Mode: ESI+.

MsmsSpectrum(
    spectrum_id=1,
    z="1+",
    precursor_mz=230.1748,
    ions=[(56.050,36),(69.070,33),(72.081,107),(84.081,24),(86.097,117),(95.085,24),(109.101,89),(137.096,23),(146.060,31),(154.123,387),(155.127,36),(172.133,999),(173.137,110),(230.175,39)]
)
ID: Likely formula C12H23NO3 ([M+H]+, ion C12H24NO3+). Retention time: 2.0 min.
Peak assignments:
  m/z 230.175 C12H24NO3+ precursor
  m/z 172.133 C9H18NO2+ (C3H6O lost)
  m/z 154.123 C9H16NO+ (C3H8O2 lost)
  m/z 109.101 C8H13+
  m/z 86.097 C5H12N+
  m/z 72.081 C4H10N+

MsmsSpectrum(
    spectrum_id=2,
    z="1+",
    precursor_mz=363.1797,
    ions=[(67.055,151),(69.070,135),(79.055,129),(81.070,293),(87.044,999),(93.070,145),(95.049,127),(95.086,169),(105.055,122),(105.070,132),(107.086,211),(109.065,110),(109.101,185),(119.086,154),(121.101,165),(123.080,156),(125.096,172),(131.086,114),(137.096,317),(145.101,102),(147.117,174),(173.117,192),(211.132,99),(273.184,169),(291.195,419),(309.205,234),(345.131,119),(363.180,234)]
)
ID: Ion formula C20H27O6+; adduct and structure open. Retention time: 2.9 min.
Candidates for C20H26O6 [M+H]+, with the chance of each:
  CC1=C(CCCCCCCCCCC2=C(C)C(=O)OC2=O)C(=O)OC1=O: 0.07
  bis(furan-2-ylmethyl) decanedioate, O=C(CCCCCCCCC(=O)OCc1ccco1)OCc1ccco1: 0.03
  other: 0.90
Peak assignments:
  m/z 363.180 C20H27O6+ precursor
  m/z 291.195 C18H27O3+ (C2O3 lost)
  m/z 273.184 C18H25O2+ (C2H2O4 lost)
  m/z 211.132 C12H19O3+
  m/z 173.117 C9H17O3+
  m/z 147.117 C11H15+
  m/z 145.101 C11H13+
  m/z 137.096 C9H13O+
  m/z 131.086 C10H11+
  m/z 125.096 C8H13O+
  m/z 123.080 C8H11O+
  m/z 119.086 C9H11+
  m/z 109.101 C8H13+
  m/z 109.065 C7H9O+
  m/z 107.086 C8H11+
  m/z 105.070 C8H9+
  m/z 105.055 C4H9O3+
  m/z 95.086 C7H11+
  m/z 95.049 C6H7O+
  m/z 93.070 C7H9+
  m/z 87.044 C4H7O2+
  m/z 81.070 C6H9+
  m/z 79.055 C6H7+
  m/z 69.070 C5H9+
  m/z 67.055 C5H7+

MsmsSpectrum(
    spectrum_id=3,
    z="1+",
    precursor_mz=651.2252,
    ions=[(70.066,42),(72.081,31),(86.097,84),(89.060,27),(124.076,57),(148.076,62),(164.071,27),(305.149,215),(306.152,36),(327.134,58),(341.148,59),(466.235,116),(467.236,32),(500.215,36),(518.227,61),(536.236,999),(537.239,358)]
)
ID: No annotation. Retention time: 3.1 min.

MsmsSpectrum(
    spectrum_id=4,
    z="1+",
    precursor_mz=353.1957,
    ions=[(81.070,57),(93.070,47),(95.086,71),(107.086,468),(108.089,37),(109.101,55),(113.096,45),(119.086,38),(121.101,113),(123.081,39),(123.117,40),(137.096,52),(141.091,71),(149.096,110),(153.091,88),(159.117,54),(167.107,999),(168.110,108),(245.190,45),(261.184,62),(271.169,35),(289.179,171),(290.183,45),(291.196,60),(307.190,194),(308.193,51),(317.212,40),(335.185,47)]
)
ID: Ion formula C19H29O6+; adduct and structure open. Retention time: 3.2 min.
Peak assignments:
  m/z 335.185 C19H27O5+ (H2O lost)
  m/z 307.190 C18H27O4+ (CH2O2 lost)
  m/z 291.196 C18H27O3+ (CH2O3 lost)
  m/z 289.179 C18H25O3+ (CH2O2 + H2O lost)
  m/z 261.184 C17H25O2+ (C2H4O4 lost)
  m/z 245.190 C17H25O+
  m/z 167.107 C10H15O2+
  m/z 159.117 C12H15+
  m/z 153.091 C9H13O2+
  m/z 149.096 C10H13O+
  m/z 141.091 C8H13O2+
  m/z 137.096 C9H13O+
  m/z 123.117 C9H15+
  m/z 113.096 C7H13O+
  m/z 109.101 C8H13+
  m/z 107.086 C8H11+
  m/z 95.086 C7H11+
  m/z 93.070 C7H9+
  m/z 81.070 C6H9+

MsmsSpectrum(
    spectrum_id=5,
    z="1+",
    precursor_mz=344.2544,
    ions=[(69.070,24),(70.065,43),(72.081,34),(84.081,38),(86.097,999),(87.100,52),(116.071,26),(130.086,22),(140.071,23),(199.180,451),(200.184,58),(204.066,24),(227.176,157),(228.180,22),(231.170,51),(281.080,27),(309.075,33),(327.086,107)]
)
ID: Likely formula C17H33N3O4 ([M+H]+, ion C17H34N3O4+). Retention time: 2.2 min.
Peak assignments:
  m/z 231.170 C11H23N2O3+
  m/z 227.176 C12H23N2O2+
  m/z 199.180 C11H23N2O+
  m/z 86.097 C5H12N+
  m/z 70.065 C4H8N+

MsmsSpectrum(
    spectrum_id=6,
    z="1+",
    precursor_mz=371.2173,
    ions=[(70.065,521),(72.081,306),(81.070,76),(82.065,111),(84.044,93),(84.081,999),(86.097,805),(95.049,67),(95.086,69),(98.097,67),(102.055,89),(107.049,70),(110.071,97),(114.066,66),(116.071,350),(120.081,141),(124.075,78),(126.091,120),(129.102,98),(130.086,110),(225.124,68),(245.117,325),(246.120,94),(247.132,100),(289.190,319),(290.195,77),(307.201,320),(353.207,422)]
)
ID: Formula C18H30N2O6 ([M+H]+), rings plus double bonds: 5. No structure assigned. Retention time: 2.4 min.
Peak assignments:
  m/z 353.207 C18H29N2O5+ (H2O lost)
  m/z 307.201 C17H27N2O3+ (CH2O2 + H2O lost)
  m/z 289.190 C17H25N2O2+ (CH6O4 lost)
  m/z 247.132 C15H19O3+
  m/z 245.117 C15H17O3+
  m/z 225.124 C11H17N2O3+
  m/z 130.086 C6H12NO2+
  m/z 129.102 C6H13N2O+
  m/z 126.091 C7H12NO+
  m/z 124.075 C7H10NO+
  m/z 120.081 C8H10N+
  m/z 116.071 C5H10NO2+
  m/z 107.049 C7H7O+
  m/z 102.055 C4H8NO2+
  m/z 98.097 C6H12N+
  m/z 95.086 C7H11+
  m/z 95.049 C6H7O+
  m/z 86.097 C5H12N+
  m/z 84.081 C5H10N+
  m/z 84.044 C4H6NO+
  m/z 82.065 C5H8N+
  m/z 81.070 C6H9+
  m/z 72.081 C4H10N+
  m/z 70.065 C4H8N+

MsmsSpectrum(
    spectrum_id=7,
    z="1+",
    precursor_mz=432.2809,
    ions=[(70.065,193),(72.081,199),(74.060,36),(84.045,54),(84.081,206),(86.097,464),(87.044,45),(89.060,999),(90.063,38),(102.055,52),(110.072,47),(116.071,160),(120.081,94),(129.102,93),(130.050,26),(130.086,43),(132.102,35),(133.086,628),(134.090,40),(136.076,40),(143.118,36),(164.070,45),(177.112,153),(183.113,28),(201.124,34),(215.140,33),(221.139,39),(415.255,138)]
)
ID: Ion formula C18H42NO10+; adduct and structure open. Class: Organooxygen compounds. Retention time: 2.2 min.
Peak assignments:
  m/z 415.255 C18H39O10+ (NH3 lost)
  m/z 177.112 C8H17O4+
  m/z 164.070 C9H10NO2+
  m/z 89.060 C4H9O2+
  m/z 87.044 C4H7O2+

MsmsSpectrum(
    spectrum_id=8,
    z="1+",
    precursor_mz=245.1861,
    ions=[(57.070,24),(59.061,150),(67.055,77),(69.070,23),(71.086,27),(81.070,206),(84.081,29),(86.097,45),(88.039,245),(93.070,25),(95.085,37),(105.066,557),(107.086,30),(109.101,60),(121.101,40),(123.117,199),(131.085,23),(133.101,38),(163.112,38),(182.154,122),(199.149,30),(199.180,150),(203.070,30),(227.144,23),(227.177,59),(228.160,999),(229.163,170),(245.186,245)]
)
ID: Likely formula C12H24N2O3 ([M+H]+, ion C12H25N2O3+). Class: Carboxylic acids and derivatives. Retention time: 3.1 min.
Peak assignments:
  m/z 245.186 C12H25N2O3+ precursor
  m/z 228.160 C12H22NO3+ (NH3 lost)
  m/z 227.177 C12H23N2O2+ (H2O lost)
  m/z 199.180 C11H23N2O+ (CH2O2 lost)
  m/z 182.154 C11H20NO+ (CH5NO2 lost)
  m/z 123.117 C9H15+
  m/z 109.101 C8H13+
  m/z 105.066 C3H9N2O2+
  m/z 88.039 C3H6NO2+
  m/z 86.097 C5H12N+
  m/z 81.070 C6H9+
  m/z 67.055 C5H7+
  m/z 59.061 C2H7N2+

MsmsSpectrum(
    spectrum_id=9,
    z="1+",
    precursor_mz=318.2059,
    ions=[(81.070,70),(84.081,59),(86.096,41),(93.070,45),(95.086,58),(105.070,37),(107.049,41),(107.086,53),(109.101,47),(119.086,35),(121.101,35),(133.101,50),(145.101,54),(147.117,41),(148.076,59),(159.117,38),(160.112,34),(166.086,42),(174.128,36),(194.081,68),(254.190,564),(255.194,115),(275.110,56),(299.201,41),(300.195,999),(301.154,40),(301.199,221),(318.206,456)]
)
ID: Ion formula C19H28NO3+; adduct and structure open. Retention time: 2.8 min.
Peak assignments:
  m/z 318.206 C19H28NO3+ precursor
  m/z 300.195 C19H26NO2+ (H2O lost)
  m/z 254.190 C18H24N+ (CH2O2 + H2O lost)
  m/z 194.081 C10H12NO3+
  m/z 166.086 C9H12NO2+
  m/z 148.076 C9H10NO+
  m/z 147.117 C11H15+
  m/z 145.101 C11H13+
  m/z 109.101 C8H13+
  m/z 107.086 C8H11+
  m/z 107.049 C7H7O+
  m/z 95.086 C7H11+
  m/z 93.070 C7H9+
  m/z 86.096 C5H12N+
  m/z 84.081 C5H10N+
  m/z 81.070 C6H9+

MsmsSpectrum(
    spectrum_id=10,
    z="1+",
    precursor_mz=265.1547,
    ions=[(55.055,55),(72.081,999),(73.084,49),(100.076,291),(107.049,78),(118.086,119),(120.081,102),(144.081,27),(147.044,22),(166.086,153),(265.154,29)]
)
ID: Likely formula C14H20N2O3 ([M+H]+, ion C14H21N2O3+). Class: Carboxylic acids and derivatives. Retention time: 2.3 min.
Candidates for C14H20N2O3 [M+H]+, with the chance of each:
  Valylphenylalanine, CC(C)C(N)C(=O)NC(Cc1ccccc1)C(=O)O: 0.39
  other: 0.61
Peak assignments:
  m/z 265.154 C14H21N2O3+ precursor
  m/z 166.086 C9H12NO2+ (C5H9NO lost)
  m/z 120.081 C8H10N+
  m/z 118.086 C5H12NO2+
  m/z 107.049 C7H7O+
  m/z 100.076 C5H10NO+
  m/z 72.081 C4H10N+
  m/z 55.055 C4H7+

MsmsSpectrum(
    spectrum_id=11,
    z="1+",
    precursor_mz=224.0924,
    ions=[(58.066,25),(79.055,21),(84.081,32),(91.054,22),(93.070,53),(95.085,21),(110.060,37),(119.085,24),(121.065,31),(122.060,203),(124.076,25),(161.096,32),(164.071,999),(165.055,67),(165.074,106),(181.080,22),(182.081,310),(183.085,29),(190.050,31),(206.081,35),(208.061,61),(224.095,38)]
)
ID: Likely formula C11H13NO4 ([M+H]+, ion C11H14NO4+). Class: Phenylpropanoic acids. Retention time: 1.9 min.
Candidates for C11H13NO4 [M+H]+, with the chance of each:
  3-(3-acetamido-4-hydroxyphenyl)propanoic acid, CC(=O)Nc1cc(CCC(=O)O)ccc1O: 0.26
  other: 0.74
Peak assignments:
  m/z 208.061 C10H10NO4+ (CH4 lost)
  m/z 182.081 C9H12NO3+ (C2H2O lost)
  m/z 165.055 C9H9O3+ (C2H5NO lost)
  m/z 164.071 C9H10NO2+ (C2H4O2 lost)
  m/z 122.060 C7H8NO+
  m/z 93.070 C7H9+

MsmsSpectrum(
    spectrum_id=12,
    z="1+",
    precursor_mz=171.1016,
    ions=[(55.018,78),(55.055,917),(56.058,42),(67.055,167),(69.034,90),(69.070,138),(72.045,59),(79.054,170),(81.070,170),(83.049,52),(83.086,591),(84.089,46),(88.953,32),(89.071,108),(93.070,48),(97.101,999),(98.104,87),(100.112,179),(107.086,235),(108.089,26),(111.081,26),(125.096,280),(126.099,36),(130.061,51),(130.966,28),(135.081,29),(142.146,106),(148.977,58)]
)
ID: Ion formula C9H15O3+; adduct and structure open. Class: Lactones. Retention time: 2.8 min.
Peak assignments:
  m/z 125.096 C8H13O+ (CH2O2 lost)
  m/z 107.086 C8H11+ (CH2O2 + H2O lost)
  m/z 97.101 C7H13+ (C2H2O3 lost)
  m/z 93.070 C7H9+ (C2H6O3 lost)
  m/z 83.086 C6H11+ (C3H4O3 lost)
  m/z 83.049 C5H7O+ (C4H8O2 lost)
  m/z 81.070 C6H9+ (C3H6O3 lost)
  m/z 79.054 C6H7+ (C3H8O3 lost)
  m/z 69.070 C5H9+
  m/z 69.034 C4H5O+
  m/z 67.055 C5H7+
  m/z 55.055 C4H7+
  m/z 55.018 C3H3O+

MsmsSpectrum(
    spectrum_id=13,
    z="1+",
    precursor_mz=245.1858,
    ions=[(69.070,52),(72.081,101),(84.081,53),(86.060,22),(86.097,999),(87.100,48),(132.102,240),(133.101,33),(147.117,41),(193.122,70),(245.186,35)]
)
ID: [M+H]+, C12H24N2O3, CCC(C)C(NC(=O)C(N)CC(C)C)C(=O)O, H-Leu-Ile-OH [level 2] Regioisomers cannot be ruled out by MS2. Retention time: 2.1 min.
Peak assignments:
  m/z 245.186 C12H25N2O3+ precursor
  m/z 132.102 C6H14NO2+
  m/z 86.097 C5H12N+
  m/z 84.081 C5H10N+
  m/z 72.081 C4H10N+
  m/z 69.070 C5H9+

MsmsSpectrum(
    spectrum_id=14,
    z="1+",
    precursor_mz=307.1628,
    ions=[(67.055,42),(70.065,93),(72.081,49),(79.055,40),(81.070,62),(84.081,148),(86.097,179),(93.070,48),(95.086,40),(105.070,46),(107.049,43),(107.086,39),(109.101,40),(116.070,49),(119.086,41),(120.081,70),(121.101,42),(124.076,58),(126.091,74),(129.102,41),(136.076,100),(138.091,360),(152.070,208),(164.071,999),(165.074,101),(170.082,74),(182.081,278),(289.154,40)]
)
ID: Ion formula C16H23N2O4+; adduct and structure open. Retention time: 2.5 min.
Peak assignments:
  m/z 289.154 C16H21N2O3+ (H2O lost)
  m/z 182.081 C9H12NO3+
  m/z 170.082 C8H12NO3+
  m/z 164.071 C9H10NO2+
  m/z 152.070 C8H10NO2+
  m/z 138.091 C8H12NO+
  m/z 136.076 C8H10NO+
  m/z 129.102 C6H13N2O+
  m/z 126.091 C7H12NO+
  m/z 124.076 C7H10NO+
  m/z 120.081 C8H10N+
  m/z 119.086 C9H11+
  m/z 116.070 C5H10NO2+
  m/z 109.101 C8H13+
  m/z 107.049 C7H7O+
  m/z 105.070 C8H9+
  m/z 93.070 C7H9+
  m/z 86.097 C5H12N+
  m/z 84.081 C5H10N+
  m/z 81.070 C6H9+
  m/z 79.055 C6H7+
  m/z 72.081 C4H10N+
  m/z 70.065 C4H8N+
  m/z 67.055 C5H7+

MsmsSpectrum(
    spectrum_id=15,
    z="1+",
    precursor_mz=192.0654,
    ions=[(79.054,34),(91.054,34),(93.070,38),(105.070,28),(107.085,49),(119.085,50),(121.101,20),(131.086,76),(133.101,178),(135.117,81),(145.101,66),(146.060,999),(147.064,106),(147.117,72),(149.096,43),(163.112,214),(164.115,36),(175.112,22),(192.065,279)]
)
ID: Likely formula C10H9NO3 ([M+H]+, ion C10H10NO3+). Retention time: 2.2 min.
Candidates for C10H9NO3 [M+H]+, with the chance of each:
  5-hydroxyindole-3-acetic acid, O=C(O)Cc1c[nH]c2ccc(O)cc12: 0.42
  (2-oxo-2,3-dihydro-1H-indol-3-yl)acetic acid, O=C(O)CC1C(O)=Nc2ccccc21: 0.12
  other: 0.46
Peak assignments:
  m/z 192.065 C10H10NO3+ precursor
  m/z 146.060 C9H8NO+ (CH2O2 lost)

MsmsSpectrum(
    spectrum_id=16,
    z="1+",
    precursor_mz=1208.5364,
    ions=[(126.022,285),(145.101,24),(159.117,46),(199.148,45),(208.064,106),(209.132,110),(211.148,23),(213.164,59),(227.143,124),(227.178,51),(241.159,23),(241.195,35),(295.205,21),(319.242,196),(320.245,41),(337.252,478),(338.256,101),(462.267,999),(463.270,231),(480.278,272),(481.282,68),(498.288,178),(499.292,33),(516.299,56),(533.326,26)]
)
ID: No confident match or formula. Retention time: 3.1 min.

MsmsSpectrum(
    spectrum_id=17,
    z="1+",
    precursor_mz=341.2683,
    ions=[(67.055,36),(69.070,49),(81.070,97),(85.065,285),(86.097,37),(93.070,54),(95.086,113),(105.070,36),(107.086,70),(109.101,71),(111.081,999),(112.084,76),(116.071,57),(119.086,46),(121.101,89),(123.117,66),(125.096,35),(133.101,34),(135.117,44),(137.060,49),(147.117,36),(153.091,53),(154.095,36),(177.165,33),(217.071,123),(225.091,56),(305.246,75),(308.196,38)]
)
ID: Likely formula C20H36O4 ([M+H]+, ion C20H37O4+). Retention time: 3.1 min.
Peak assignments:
  m/z 305.246 C20H33O2+ (2 H2O lost)
  m/z 153.091 C9H13O2+
  m/z 137.060 C8H9O2+
  m/z 135.117 C10H15+
  m/z 123.117 C9H15+
  m/z 119.086 C9H11+
  m/z 111.081 C7H11O+
  m/z 109.101 C8H13+
  m/z 107.086 C8H11+
  m/z 95.086 C7H11+
  m/z 93.070 C7H9+
  m/z 85.065 C5H9O+
  m/z 81.070 C6H9+
  m/z 69.070 C5H9+

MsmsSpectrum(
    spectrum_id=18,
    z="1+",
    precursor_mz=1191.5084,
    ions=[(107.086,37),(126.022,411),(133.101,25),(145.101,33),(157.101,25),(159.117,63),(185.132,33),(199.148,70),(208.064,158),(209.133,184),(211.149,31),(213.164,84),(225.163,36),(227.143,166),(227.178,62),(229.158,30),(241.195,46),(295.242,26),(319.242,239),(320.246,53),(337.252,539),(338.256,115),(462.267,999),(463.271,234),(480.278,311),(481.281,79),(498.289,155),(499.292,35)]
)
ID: Unassigned. Retention time: 3.1 min.

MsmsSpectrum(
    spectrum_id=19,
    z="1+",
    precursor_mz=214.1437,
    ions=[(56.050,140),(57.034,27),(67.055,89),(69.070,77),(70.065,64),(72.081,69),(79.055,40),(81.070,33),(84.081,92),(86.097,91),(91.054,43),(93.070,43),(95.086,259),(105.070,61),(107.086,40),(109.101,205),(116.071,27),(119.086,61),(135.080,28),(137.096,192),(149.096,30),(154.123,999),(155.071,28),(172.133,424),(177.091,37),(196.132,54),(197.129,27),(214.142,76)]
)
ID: Ion formula C11H20NO3+; adduct and structure open. Retention time: 2.2 min.
Peak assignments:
  m/z 214.142 C11H20NO3+ precursor
  m/z 196.132 C11H18NO2+ (H2O lost)
  m/z 172.133 C9H18NO2+ (C2H2O lost)
  m/z 154.123 C9H16NO+ (C2H4O2 lost)
  m/z 137.096 C9H13O+ (C2H7NO2 lost)
  m/z 119.086 C9H11+ (C2H9NO3 lost)
  m/z 109.101 C8H13+
  m/z 105.070 C8H9+
  m/z 95.086 C7H11+
  m/z 93.070 C7H9+
  m/z 91.054 C7H7+
  m/z 86.097 C5H12N+
  m/z 84.081 C5H10N+
  m/z 72.081 C4H10N+
  m/z 70.065 C4H8N+
  m/z 69.070 C5H9+
  m/z 67.055 C5H7+
  m/z 56.050 C3H6N+

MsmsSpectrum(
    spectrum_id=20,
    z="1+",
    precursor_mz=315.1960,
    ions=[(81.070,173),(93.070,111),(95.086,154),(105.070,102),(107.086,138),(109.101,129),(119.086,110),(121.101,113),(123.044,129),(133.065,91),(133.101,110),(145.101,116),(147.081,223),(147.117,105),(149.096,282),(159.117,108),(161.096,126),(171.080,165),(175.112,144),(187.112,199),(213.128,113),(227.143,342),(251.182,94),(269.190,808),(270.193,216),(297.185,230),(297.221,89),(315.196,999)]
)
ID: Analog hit: 7-hydroxy-1,4a-dimethyl-9-oxo-7-propan-2-yl-2,3,4,4b,5,6,10,10a-octahydrophenanthrene-1-carboxylic acid | CC(C)C1(O)C=C2C(=O)CC3C(C)(C(=O)O)CCCC3(C)C2CC1 | [M+H-H2O]+ | delta -2.0157 | -H2. Ion formula C20H27O3+. The formula is firmer than the structure. Retention time: 3.2 min.
Peak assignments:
  m/z 315.196 C20H27O3+ precursor
  m/z 297.185 C20H25O2+ (H2O lost)
  m/z 269.190 C19H25O+ (CH2O2 lost)
  m/z 227.143 C16H19O+ (C4H8O2 lost)
  m/z 213.128 C15H17O+
  m/z 187.112 C13H15O+
  m/z 175.112 C12H15O+
  m/z 161.096 C11H13O+
  m/z 159.117 C12H15+
  m/z 149.096 C10H13O+
  m/z 147.117 C11H15+
  m/z 147.081 C10H11O+
  m/z 145.101 C11H13+
  m/z 133.065 C9H9O+
  m/z 119.086 C9H11+
  m/z 109.101 C8H13+
  m/z 107.086 C8H11+
  m/z 105.070 C8H9+
  m/z 95.086 C7H11+
  m/z 93.070 C7H9+
  m/z 81.070 C6H9+

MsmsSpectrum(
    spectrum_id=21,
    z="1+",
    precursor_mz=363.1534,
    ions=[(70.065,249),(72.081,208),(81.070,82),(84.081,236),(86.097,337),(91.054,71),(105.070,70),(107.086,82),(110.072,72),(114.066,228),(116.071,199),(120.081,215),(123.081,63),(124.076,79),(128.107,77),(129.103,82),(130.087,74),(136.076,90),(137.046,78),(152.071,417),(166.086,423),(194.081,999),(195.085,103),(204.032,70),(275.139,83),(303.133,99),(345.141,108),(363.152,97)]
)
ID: Likely formula C18H22N2O6 ([M+H]+, ion C18H23N2O6+). Retention time: 2.4 min.
Peak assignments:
  m/z 363.152 C18H23N2O6+ precursor
  m/z 303.133 C16H19N2O4+ (C2H4O2 lost)
  m/z 275.139 C15H19N2O3+ (C3H4O3 lost)
  m/z 194.081 C10H12NO3+
  m/z 166.086 C9H12NO2+
  m/z 152.071 C8H10NO2+
  m/z 136.076 C8H10NO+
  m/z 130.087 C6H12NO2+
  m/z 129.103 C6H13N2O+
  m/z 128.107 C7H14NO+
  m/z 124.076 C7H10NO+
  m/z 123.081 C8H11O+
  m/z 120.081 C8H10N+
  m/z 116.071 C5H10NO2+
  m/z 107.086 C8H11+
  m/z 105.070 C8H9+
  m/z 91.054 C7H7+
  m/z 86.097 C5H12N+
  m/z 84.081 C5H10N+
  m/z 81.070 C6H9+
  m/z 72.081 C4H10N+
  m/z 70.065 C4H8N+

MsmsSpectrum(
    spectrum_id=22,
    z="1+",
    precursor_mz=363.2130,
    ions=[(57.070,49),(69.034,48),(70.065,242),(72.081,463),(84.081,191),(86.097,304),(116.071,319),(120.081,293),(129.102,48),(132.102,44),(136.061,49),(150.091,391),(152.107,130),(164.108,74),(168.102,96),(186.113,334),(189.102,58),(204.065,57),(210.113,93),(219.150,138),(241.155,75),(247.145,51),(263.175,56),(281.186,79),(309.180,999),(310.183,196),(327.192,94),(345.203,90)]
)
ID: Likely formula C16H30N2O7 ([M+H]+, ion C16H31N2O7+). Retention time: 2.3 min.
Peak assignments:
  m/z 345.203 C16H29N2O6+ (H2O lost)
  m/z 327.192 C16H27N2O5+ (2 H2O lost)
  m/z 309.180 C16H25N2O4+ (3 H2O lost)
  m/z 281.186 C15H25N2O3+ (CH6O4 lost)
  m/z 263.175 C15H23N2O2+
  m/z 247.145 C14H19N2O2+
  m/z 241.155 C12H21N2O3+
  m/z 219.150 C13H19N2O+
  m/z 189.102 C11H13N2O+
  m/z 186.113 C9H16NO3+
  m/z 168.102 C9H14NO2+
  m/z 164.108 C10H14NO+
  m/z 152.107 C9H14NO+
  m/z 150.091 C9H12NO+
  m/z 136.061 C4H10NO4+
  m/z 132.102 C6H14NO2+
  m/z 129.102 C6H13N2O+
  m/z 120.081 C8H10N+
  m/z 116.071 C5H10NO2+
  m/z 86.097 C5H12N+
  m/z 84.081 C5H10N+
  m/z 72.081 C4H10N+
  m/z 70.065 C4H8N+
  m/z 69.034 C4H5O+
  m/z 57.070 C4H9+

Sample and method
Organism: Mus musculus
Acquired on: Q Exactive
Preparation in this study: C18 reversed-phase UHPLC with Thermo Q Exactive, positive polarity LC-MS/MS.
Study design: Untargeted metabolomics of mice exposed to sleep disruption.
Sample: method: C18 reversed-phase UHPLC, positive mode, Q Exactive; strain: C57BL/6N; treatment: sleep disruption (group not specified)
Dataset: ONR MouseStudy
Keywords: Sleep disruption
Repository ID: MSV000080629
